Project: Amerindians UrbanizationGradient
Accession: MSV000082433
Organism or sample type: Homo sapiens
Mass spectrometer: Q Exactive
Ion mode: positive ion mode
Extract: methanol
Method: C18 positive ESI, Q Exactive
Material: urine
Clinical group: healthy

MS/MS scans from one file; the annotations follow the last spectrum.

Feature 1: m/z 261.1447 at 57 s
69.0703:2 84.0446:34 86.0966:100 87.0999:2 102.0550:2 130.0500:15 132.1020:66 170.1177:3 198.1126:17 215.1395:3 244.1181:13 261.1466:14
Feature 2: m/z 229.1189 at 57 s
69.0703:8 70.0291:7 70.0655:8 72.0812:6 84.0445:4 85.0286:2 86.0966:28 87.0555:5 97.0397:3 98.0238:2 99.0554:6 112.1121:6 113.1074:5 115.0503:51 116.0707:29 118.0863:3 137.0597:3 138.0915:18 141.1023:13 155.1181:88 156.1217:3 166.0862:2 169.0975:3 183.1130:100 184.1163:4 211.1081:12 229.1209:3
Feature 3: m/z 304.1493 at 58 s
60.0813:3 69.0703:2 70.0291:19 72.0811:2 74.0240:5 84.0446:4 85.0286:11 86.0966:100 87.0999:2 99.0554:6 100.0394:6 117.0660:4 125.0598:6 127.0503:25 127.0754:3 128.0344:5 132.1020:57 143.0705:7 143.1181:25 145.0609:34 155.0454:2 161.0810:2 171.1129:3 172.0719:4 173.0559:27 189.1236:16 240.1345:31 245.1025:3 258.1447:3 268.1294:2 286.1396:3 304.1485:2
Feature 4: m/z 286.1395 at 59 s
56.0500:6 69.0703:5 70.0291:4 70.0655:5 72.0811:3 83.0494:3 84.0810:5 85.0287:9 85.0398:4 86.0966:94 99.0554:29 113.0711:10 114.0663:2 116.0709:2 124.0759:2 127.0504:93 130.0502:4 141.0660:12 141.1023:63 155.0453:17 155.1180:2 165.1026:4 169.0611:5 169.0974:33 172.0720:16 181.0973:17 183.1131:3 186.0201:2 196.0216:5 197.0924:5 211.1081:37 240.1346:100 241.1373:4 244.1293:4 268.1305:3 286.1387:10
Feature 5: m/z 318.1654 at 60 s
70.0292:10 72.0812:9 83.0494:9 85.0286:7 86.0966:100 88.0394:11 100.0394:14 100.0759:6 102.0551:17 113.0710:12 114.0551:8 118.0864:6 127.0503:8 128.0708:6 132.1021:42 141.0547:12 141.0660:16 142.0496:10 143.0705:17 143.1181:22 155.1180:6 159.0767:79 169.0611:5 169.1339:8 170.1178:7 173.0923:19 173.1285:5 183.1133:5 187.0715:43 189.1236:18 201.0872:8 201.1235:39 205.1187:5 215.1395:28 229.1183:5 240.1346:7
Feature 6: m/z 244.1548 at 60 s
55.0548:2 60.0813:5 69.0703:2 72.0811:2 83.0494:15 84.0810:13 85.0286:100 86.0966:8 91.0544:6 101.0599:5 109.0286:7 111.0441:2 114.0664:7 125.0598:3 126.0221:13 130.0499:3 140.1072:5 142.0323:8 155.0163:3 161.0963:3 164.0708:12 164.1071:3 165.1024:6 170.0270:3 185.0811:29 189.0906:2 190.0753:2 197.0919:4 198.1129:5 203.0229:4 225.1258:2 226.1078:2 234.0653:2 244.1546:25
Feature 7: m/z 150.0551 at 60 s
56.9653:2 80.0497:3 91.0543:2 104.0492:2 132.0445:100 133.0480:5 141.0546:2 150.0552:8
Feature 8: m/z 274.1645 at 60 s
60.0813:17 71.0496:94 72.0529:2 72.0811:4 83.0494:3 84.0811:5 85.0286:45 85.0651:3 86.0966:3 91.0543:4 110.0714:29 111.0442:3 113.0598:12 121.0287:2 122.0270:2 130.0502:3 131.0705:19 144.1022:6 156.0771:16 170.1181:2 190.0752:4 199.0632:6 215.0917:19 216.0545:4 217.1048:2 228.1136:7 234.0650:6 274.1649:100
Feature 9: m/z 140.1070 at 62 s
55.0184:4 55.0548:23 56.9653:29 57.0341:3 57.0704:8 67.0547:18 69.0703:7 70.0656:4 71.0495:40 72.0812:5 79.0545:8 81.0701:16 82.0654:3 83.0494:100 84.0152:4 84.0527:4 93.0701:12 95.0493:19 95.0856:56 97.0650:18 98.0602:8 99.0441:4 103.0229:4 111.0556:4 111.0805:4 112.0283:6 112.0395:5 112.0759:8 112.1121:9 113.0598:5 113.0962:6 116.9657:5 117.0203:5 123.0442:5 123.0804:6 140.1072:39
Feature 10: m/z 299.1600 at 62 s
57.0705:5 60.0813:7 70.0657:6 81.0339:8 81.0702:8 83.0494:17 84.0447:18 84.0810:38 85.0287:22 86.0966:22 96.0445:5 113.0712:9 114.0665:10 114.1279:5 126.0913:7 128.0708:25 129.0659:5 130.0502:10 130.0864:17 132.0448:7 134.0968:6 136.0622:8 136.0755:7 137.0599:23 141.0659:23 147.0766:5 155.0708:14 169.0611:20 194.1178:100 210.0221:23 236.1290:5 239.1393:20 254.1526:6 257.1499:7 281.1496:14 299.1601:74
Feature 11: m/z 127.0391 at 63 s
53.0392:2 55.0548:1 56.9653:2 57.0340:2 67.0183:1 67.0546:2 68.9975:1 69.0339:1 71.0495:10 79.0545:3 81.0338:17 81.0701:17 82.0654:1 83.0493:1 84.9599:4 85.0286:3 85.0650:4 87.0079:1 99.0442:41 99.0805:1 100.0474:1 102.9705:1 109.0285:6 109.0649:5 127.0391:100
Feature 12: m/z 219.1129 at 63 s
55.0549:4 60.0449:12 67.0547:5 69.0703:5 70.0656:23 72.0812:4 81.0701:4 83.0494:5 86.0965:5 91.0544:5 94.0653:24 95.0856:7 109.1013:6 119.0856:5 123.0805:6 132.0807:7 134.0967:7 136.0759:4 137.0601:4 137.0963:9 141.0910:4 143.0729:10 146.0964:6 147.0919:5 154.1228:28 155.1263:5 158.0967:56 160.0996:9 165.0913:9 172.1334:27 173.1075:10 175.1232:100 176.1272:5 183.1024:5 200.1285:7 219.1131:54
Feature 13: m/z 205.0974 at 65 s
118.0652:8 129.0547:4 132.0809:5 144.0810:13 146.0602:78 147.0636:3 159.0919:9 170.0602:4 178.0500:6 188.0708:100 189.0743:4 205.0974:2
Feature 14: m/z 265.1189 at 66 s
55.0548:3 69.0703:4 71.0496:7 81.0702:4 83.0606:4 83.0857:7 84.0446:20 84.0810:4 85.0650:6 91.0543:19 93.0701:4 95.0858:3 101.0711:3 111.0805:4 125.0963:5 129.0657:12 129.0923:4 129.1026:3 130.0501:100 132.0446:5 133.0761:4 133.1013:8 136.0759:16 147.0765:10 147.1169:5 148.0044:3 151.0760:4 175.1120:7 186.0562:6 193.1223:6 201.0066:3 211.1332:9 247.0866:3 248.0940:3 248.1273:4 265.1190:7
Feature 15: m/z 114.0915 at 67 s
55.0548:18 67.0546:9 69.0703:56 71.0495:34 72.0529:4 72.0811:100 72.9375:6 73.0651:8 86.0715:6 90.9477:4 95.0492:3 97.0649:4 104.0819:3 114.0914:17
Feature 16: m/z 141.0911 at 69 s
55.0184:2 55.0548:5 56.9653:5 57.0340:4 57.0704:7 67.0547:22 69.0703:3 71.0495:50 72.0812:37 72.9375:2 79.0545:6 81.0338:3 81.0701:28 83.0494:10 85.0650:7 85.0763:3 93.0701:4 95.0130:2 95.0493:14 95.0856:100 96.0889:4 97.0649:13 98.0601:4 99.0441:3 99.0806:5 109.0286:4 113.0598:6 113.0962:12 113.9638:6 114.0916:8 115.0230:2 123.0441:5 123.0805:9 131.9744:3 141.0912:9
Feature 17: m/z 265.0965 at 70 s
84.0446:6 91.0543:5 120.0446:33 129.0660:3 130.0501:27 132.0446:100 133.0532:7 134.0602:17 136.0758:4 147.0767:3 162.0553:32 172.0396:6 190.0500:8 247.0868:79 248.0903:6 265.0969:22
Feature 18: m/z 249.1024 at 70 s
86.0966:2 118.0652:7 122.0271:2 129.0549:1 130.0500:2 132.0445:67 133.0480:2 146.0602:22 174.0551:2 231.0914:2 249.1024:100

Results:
1 (261.1447): [M+H]+ of gamma-Glutamylleucine (C11H20N2O5); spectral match. CC(C)CC(N=C(O)CCC(N)C(=O)O)C(=O)O No standard was run, so an isomer is possible. Class: Organic acids and derivatives > Carboxylic acids and derivatives.
Annotated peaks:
m/z 261.1466 C11H21N2O5+ (precursor)
m/z 244.1181 C11H18NO5+ (NH3 lost)
m/z 198.1126 C10H16NO3+ (CH5NO2 lost)
m/z 170.1177 C9H16NO2+ (C2H5NO3 lost)
m/z 132.1020 C6H14NO2+
m/z 130.0500 C5H8NO3+
m/z 102.0550 C4H8NO2+
m/z 86.0966 C5H12N+
m/z 84.0446 C4H6NO+
2 (229.1189): C10H17N2O4+; most likely C10H16N2O4 as [M+H]+. No structure assigned. Likely class: Carboxylic acids and derivatives.
Annotated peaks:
m/z 229.1209 C10H17N2O4+ (precursor)
m/z 211.1081 C10H15N2O3+ (H2O lost)
m/z 183.1130 C9H15N2O2+ (CH2O2 lost)
m/z 155.1181 C8H15N2O+ (C2H2O3 lost)
m/z 141.1023 C7H13N2O+ (C3H4O3 lost)
m/z 138.0915 C8H12NO+ (C2H5NO3 lost)
m/z 116.0707 C5H10NO2+
m/z 115.0503 C4H7N2O2+
m/z 113.1074 C6H13N2+
m/z 112.1121 C7H14N+
m/z 99.0554 C4H7N2O+
m/z 87.0555 C3H7N2O+
m/z 86.0966 C5H12N+
m/z 72.0812 C4H10N+
m/z 70.0655 C4H8N+
m/z 70.0291 C3H4NO+
m/z 69.0703 C5H9+
3 (304.1493): C12H22N3O6+; most likely C12H21N3O6 as [M+H]+. No structure assigned. Likely class: Polypeptides. (p = 0.98).
Structure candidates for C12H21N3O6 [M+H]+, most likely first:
Asp-Gly-Leu, CC(C)CC(NC(=O)CNC(=O)C(N)CC(=O)O)C(=O)O, p=16%
Asp-Gly-Ile, CCC(C)C(NC(=O)CNC(=O)C(N)CC(=O)O)C(=O)O, p=9%
none of these, p=75%
Annotated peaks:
m/z 304.1485 C12H22N3O6+ (precursor)
m/z 240.1345 C11H18N3O3+ (CH2O2 + H2O lost)
m/z 189.1236 C8H17N2O3+
m/z 173.0559 C6H9N2O4+
m/z 145.0609 C5H9N2O3+
m/z 143.1181 C7H15N2O+
m/z 143.0705 C7H11O3+
m/z 132.1020 C6H14NO2+
m/z 128.0344 C5H6NO3+
m/z 127.0503 C5H7N2O2+
m/z 125.0598 C7H9O2+
m/z 117.0660 C4H9N2O2+
m/z 100.0394 C4H6NO2+
m/z 99.0554 C4H7N2O+
m/z 86.0966 C5H12N+
m/z 85.0286 C4H5O2+
m/z 84.0446 C4H6NO+
m/z 74.0240 C2H4NO2+
m/z 70.0291 C3H4NO+
4 (286.1395): Tentative composition C12H20N3O5+.
Annotated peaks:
m/z 286.1387 C12H20N3O5+ (precursor)
m/z 240.1346 C11H18N3O3+ (CH2O2 lost)
m/z 211.1081 C10H15N2O3+ (C2H5NO2 lost)
m/z 197.0924 C9H13N2O3+ (C3H7NO2 lost)
m/z 181.0973 C9H13N2O2+
m/z 172.0720 C6H10N3O3+
m/z 169.0974 C8H13N2O2+
m/z 169.0611 C7H9N2O3+
m/z 165.1026 C9H13N2O+
m/z 155.0453 C6H7N2O3+
m/z 141.1023 C7H13N2O+
m/z 141.0660 C6H9N2O2+
m/z 127.0504 C5H7N2O2+
m/z 113.0711 C5H9N2O+
m/z 99.0554 C4H7N2O+
m/z 86.0966 C5H12N+
m/z 85.0398 C3H5N2O+
m/z 85.0287 C4H5O2+
m/z 84.0810 C5H10N+
m/z 70.0655 C4H8N+
m/z 69.0703 C5H9+
m/z 56.0500 C3H6N+
5 (318.1654): C13H24N3O6+; most likely C13H23N3O6 as [M+H]+. No structure assigned. (p = 0.93).
Annotated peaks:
m/z 240.1346 C11H18N3O3+ (C2H6O3 lost)
m/z 229.1183 C10H17N2O4+ (C3H7NO2 lost)
m/z 215.1395 C10H19N2O3+
m/z 205.1187 C8H17N2O4+
m/z 201.1235 C9H17N2O3+
m/z 201.0872 C8H13N2O4+
m/z 189.1236 C8H17N2O3+
m/z 187.0715 C7H11N2O4+
m/z 183.1133 C9H15N2O2+
m/z 173.1285 C8H17N2O2+
m/z 173.0923 C7H13N2O3+
m/z 170.1178 C9H16NO2+
m/z 169.1339 C9H17N2O+
m/z 169.0611 C7H9N2O3+
m/z 159.0767 C6H11N2O3+
m/z 155.1180 C8H15N2O+
m/z 143.1181 C7H15N2O+
m/z 143.0705 C7H11O3+
m/z 142.0496 C6H8NO3+
m/z 141.0660 C6H9N2O2+
m/z 141.0547 C7H9O3+
m/z 132.1021 C6H14NO2+
m/z 128.0708 C6H10NO2+
m/z 127.0503 C5H7N2O2+
m/z 118.0864 C5H12NO2+
m/z 114.0551 C5H8NO2+
m/z 113.0710 C5H9N2O+
m/z 102.0551 C4H8NO2+
m/z 100.0759 C5H10NO+
m/z 100.0394 C4H6NO2+
m/z 88.0394 C3H6NO2+
m/z 86.0966 C5H12N+
m/z 85.0286 C4H5O2+
m/z 83.0494 C5H7O+
m/z 72.0812 C4H10N+
m/z 70.0292 C3H4NO+
6 (244.1548): CAR 5:1, C12H21NO4, [M+H]+; acylcarnitine by its class-specific fragments.
Annotated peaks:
m/z 244.1546 C12H22NO4+ (precursor)
m/z 198.1129 C10H16NO3+ (C2H6O lost)
m/z 185.0811 C9H13O4+ (C3H9N lost)
m/z 164.0708 C9H10NO2+ (C3H12O2 lost)
m/z 140.1072 C8H14NO+
m/z 109.0286 C6H5O2+
m/z 101.0599 C5H9O2+
m/z 91.0544 C7H7+
m/z 86.0966 C5H12N+
m/z 85.0286 C4H5O2+
m/z 84.0810 C5H10N+
m/z 83.0494 C5H7O+
m/z 60.0813 C3H10N+
7 (150.0551): C8H8NO2+; most likely C8H7NO2 as [M+H]+. No structure assigned.
Structure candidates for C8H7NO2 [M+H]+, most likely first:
3H-indole-2,3-diol, OC1=Nc2ccccc2C1O, p=35%
3-amino-3H-2-benzofuran-1-one, NC1OC(=O)c2ccccc21, p=3%
2-methanimidoylbenzoic acid, N=Cc1ccccc1C(=O)O, p=3%
none of these, p=59%
Annotated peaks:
m/z 150.0552 C8H8NO2+ (precursor)
m/z 132.0445 C8H6NO+ (H2O lost)
8 (274.1645): CAR 6:1;O, C13H23NO5, [M+H]+; acylcarnitine by its class-specific fragments.
Annotated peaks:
m/z 274.1649 C13H24NO5+ (precursor)
m/z 215.0917 C10H15O5+ (C3H9N lost)
m/z 144.1022 C7H14NO2+
m/z 131.0705 C6H11O3+
m/z 113.0598 C6H9O2+
m/z 85.0286 C4H5O2+
m/z 84.0811 C5H10N+
m/z 72.0811 C4H10N+
m/z 71.0496 C4H7O+
m/z 60.0813 C3H10N+
9 (140.1070): Ion formula C8H14NO+; adduct and structure open. (p = 0.99).
Annotated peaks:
m/z 140.1072 C8H14NO+ (precursor)
m/z 123.0804 C8H11O+ (NH3 lost)
m/z 113.0962 C7H13O+ (HCN lost)
m/z 112.1121 C7H14N+ (CO lost)
m/z 112.0759 C6H10NO+ (C2H4 lost)
m/z 98.0602 C5H8NO+ (C3H6 lost)
m/z 97.0650 C6H9O+ (C2H5N lost)
m/z 95.0856 C7H11+ (CH3NO lost)
m/z 95.0493 C6H7O+ (C2H7N lost)
m/z 93.0701 C7H9+ (CH5NO lost)
m/z 83.0494 C5H7O+ (C3H7N lost)
m/z 81.0701 C6H9+ (C2H5NO lost)
m/z 79.0545 C6H7+ (C2H7NO lost)
m/z 72.0812 C4H10N+ (C4H4O lost)
m/z 71.0495 C4H7O+ (C4H7N lost)
m/z 70.0656 C4H8N+ (C4H6O lost)
m/z 69.0703 C5H9+ (C3H5NO lost)
m/z 67.0547 C5H7+ (C3H7NO lost)
m/z 57.0704 C4H9+ (C4H5NO lost)
m/z 55.0548 C4H7+ (C4H7NO lost)
m/z 55.0184 C3H3O+ (C5H11N lost)
10 (299.1600): Tentative composition C14H23N2O5+. Likely class: Carboxylic acids and derivatives.
Annotated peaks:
m/z 299.1601 C14H23N2O5+ (precursor)
m/z 281.1496 C14H21N2O4+ (H2O lost)
m/z 257.1499 C12H21N2O4+ (C2H2O lost)
m/z 239.1393 C12H19N2O3+ (C2H4O2 lost)
m/z 236.1290 C13H18NO3+ (CH5NO2 lost)
m/z 194.1178 C11H16NO2+
m/z 169.0611 C7H9N2O3+
m/z 155.0708 C8H11O3+
m/z 147.0766 C5H11N2O3+
m/z 141.0659 C6H9N2O2+
m/z 137.0599 C8H9O2+
m/z 136.0755 C8H10NO+
m/z 134.0968 C9H12N+
m/z 132.0448 C8H6NO+
m/z 130.0864 C6H12NO2+
m/z 130.0502 C5H8NO3+
m/z 129.0659 C5H9N2O2+
m/z 128.0708 C6H10NO2+
m/z 126.0913 C7H12NO+
m/z 114.1279 C7H16N+
m/z 113.0712 C5H9N2O+
m/z 96.0445 C5H6NO+
m/z 86.0966 C5H12N+
m/z 85.0287 C4H5O2+
m/z 84.0810 C5H10N+
m/z 84.0447 C4H6NO+
m/z 83.0494 C5H7O+
m/z 81.0702 C6H9+
m/z 81.0339 C5H5O+
m/z 70.0657 C4H8N+
m/z 60.0813 C3H10N+
m/z 57.0705 C4H9+
11 (127.0391): Ion formula C6H7O3+; adduct and structure open. (p = 1.00).
Annotated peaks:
m/z 127.0391 C6H7O3+ (precursor)
m/z 109.0285 C6H5O2+ (H2O lost)
m/z 99.0442 C5H7O2+ (CO lost)
m/z 85.0286 C4H5O2+ (C2H2O lost)
m/z 81.0338 C5H5O+ (CH2O2 lost)
m/z 71.0495 C4H7O+ (C2O2 lost)
m/z 57.0340 C3H5O+ (C3H2O2 lost)
m/z 53.0392 C4H5+ (C2H2O3 lost)
12 (219.1129): Ion formula C12H15N2O2+; adduct and structure open. (p = 0.96).
Annotated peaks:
m/z 219.1131 C12H15N2O2+ (precursor)
m/z 175.1232 C11H15N2+ (CO2 lost)
m/z 173.1075 C11H13N2+ (CH2O2 lost)
m/z 165.0913 C10H13O2+ (C2H2N2 lost)
m/z 158.0967 C11H12N+ (CH3NO2 lost)
m/z 147.0919 C9H11N2+ (C3H4O2 lost)
m/z 146.0964 C10H12N+ (C2H3NO2 lost)
m/z 143.0729 C10H9N+•
m/z 141.0910 C8H13O2+ (C4H2N2 lost)
m/z 137.0963 C9H13O+ (C3H2N2O lost)
m/z 137.0601 C8H9O2+ (C4H6N2 lost)
m/z 136.0759 C8H10NO+ (C4H5NO lost)
m/z 134.0967 C9H12N+ (C3H3NO2 lost)
m/z 132.0807 C9H10N+ (C3H5NO2 lost)
m/z 123.0805 C8H11O+ (C4H4N2O lost)
m/z 119.0856 C9H11+
m/z 109.1013 C8H13+
m/z 95.0856 C7H11+
m/z 94.0653 C6H8N+
m/z 91.0544 C7H7+
m/z 83.0494 C5H7O+
m/z 81.0701 C6H9+
m/z 72.0812 C4H10N+
m/z 70.0656 C4H8N+
m/z 69.0703 C5H9+
m/z 67.0547 C5H7+
m/z 60.0449 C2H6NO+
m/z 55.0549 C4H7+
13 (205.0974): [M+H]+, C11H12N2O2, NC(Cc1c[nH]c2ccccc12)C(=O)O, Tryptophan [level 2] Alternative with the same formula: O=C(O)CNCc1c[nH]c2ccccc12. (Organoheterocyclic compounds / Indoles and derivatives).
Annotated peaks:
m/z 205.0974 C11H13N2O2+ (precursor)
m/z 188.0708 C11H10NO2+ (NH3 lost)
m/z 170.0602 C11H8NO+ (H2O + NH3 lost)
m/z 159.0919 C10H11N2+ (CH2O2 lost)
m/z 146.0602 C9H8NO+ (C2H5NO lost)
m/z 144.0810 C10H10N+ (CH3NO2 lost)
m/z 132.0809 C9H10N+ (C2H3NO2 lost)
m/z 118.0652 C8H8N+ (C3H5NO2 lost)
14 (265.1189): [M+H]+ of C13H16N2O4. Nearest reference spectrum Phenylacetylglutamine, c1cccc(CC(=O)NC(CCC(N)=O)C(=O)O)c1; the fit is partial, so an isomer is as likely. Belongs to Carboxylic acids and derivatives.
Annotated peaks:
m/z 265.1190 C13H17N2O4+ (precursor)
m/z 147.0765 C5H11N2O3+
m/z 136.0759 C8H10NO+
m/z 130.0501 C5H8NO3+
m/z 129.0657 C5H9N2O2+
m/z 101.0711 C4H9N2O+
m/z 91.0543 C7H7+
m/z 84.0446 C4H6NO+
m/z 83.0606 C4H7N2+
15 (114.0915): Ion formula C6H12NO+; adduct and structure open. (p = 1.00).
Annotated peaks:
m/z 114.0914 C6H12NO+ (precursor)
m/z 73.0651 C4H9O+ (C2H3N lost)
m/z 72.0811 C4H10N+ (C2H2O lost)
m/z 71.0495 C4H7O+ (C2H5N lost)
m/z 69.0703 C5H9+ (CH3NO lost)
m/z 67.0546 C5H7+ (CH5NO lost)
m/z 55.0548 C4H7+ (C2H5NO lost)
16 (141.0911): Ion formula C8H13O2+; adduct and structure open.
Annotated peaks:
m/z 141.0912 C8H13O2+ (precursor)
m/z 123.0805 C8H11O+ (H2O lost)
m/z 113.0962 C7H13O+ (CO lost)
m/z 113.0598 C6H9O2+ (C2H4 lost)
m/z 99.0806 C6H11O+ (C2H2O lost)
m/z 97.0649 C6H9O+ (C2H4O lost)
m/z 95.0856 C7H11+ (CH2O2 lost)
m/z 95.0493 C6H7O+ (C2H6O lost)
m/z 85.0650 C5H9O+ (C3H4O lost)
m/z 83.0494 C5H7O+ (C3H6O lost)
m/z 81.0701 C6H9+ (C2H4O2 lost)
m/z 79.0545 C6H7+ (C2H6O2 lost)
m/z 71.0495 C4H7O+ (C4H6O lost)
m/z 67.0547 C5H7+ (C3H6O2 lost)
m/z 57.0704 C4H9+ (C4H4O2 lost)
m/z 55.0548 C4H7+ (C4H6O2 lost)
17 (265.0965): C16H13N2O2+; most likely C16H12N2O2 as [M+H]+. No structure assigned.
Structure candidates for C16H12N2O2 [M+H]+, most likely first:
2-(3-oxo-1,2-dihydroindol-2-yl)-1,2-dihydroindol-3-one, O=C1c2ccccc2NC1C1Nc2ccccc2C1=O, p=11%
1-(3-oxo-1,2-dihydroindol-2-yl)-2H-indol-3-one, O=C1CN(C2Nc3ccccc3C2=O)c2ccccc21, p=3%
none of these, p=86%
Annotated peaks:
m/z 265.0969 C16H13N2O2+ (precursor)
m/z 247.0868 C16H11N2O+ (H2O lost)
m/z 172.0396 C10H6NO2+ (C6H7N lost)
m/z 162.0553 C9H8NO2+
m/z 134.0602 C8H8NO+
m/z 132.0446 C8H6NO+
m/z 120.0446 C7H6NO+
m/z 91.0543 C7H7+
m/z 84.0446 C4H6NO+
18 (249.1024): C16H13N2O+; most likely C16H12N2O as [M+H]+. No structure assigned. Likely class: Indoles and derivatives.
Structure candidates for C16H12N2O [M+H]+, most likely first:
2-(1H-indol-3-yl)-1,2-dihydroindol-3-one, O=C1c2ccccc2NC1c1c[nH]c2ccccc12, p=33%
3-(1H-indol-3-yl)-1,3-dihydroindol-2-one, OC1=Nc2ccccc2C1c1c[nH]c2ccccc12 (in silico), p=4%
2-(1H-indol-3-ylmethylideneamino)benzaldehyde, O=Cc1ccccc1N=Cc1c[nH]c2ccccc12, p=4%
none of these, p=59%
Annotated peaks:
m/z 249.1024 C16H13N2O+ (precursor)
m/z 146.0602 C9H8NO+
m/z 132.0445 C8H6NO+
m/z 118.0652 C8H8N+
